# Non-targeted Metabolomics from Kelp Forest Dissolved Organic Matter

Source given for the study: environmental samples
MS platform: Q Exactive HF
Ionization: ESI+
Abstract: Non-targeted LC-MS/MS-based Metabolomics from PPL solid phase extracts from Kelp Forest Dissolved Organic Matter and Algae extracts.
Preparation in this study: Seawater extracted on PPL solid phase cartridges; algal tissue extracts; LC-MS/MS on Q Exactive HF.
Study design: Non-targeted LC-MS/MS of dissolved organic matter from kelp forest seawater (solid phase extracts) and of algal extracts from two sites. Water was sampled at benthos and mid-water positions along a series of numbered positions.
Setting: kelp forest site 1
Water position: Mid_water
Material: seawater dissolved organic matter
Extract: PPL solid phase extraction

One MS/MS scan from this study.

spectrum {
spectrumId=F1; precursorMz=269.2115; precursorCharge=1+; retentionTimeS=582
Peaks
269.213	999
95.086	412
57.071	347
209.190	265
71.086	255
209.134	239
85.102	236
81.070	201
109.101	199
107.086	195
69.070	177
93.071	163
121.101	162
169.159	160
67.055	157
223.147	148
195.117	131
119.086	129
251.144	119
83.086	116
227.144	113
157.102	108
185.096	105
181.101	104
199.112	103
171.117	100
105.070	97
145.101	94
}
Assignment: Composition C16H29O3+; not identified further.
Peak assignments: m/z 57.071 C4H9+ | m/z 67.055 C5H7+ | m/z 69.070 C5H9+ | m/z 71.086 C5H11+ | m/z 81.070 C6H9+ | m/z 83.086 C6H11+ | m/z 85.102 C6H13+ | m/z 93.071 C7H9+ | m/z 95.086 C7H11+ | m/z 105.070 C8H9+ | m/z 107.086 C8H11+ | m/z 109.101 C8H13+ | m/z 119.086 C9H11+ | m/z 121.101 C9H13+ | m/z 145.101 C11H13+ | m/z 169.159 C11H21O+ | m/z 171.117 C13H15+ (loss of C3H14O3) | m/z 209.190 C14H25O+ (loss of C2H4O2) | m/z 269.213 precursor
Possible structures (probability): COC(C)(C)CCCC(C)CC=CC(C)=CC(=O)O as [M+H]+, p=7% | CCCCCCCCCCC(=O)OC(CC)CC(=O)O as [M+H-H2O]+ (in silico), p=5% | something else, p=88%
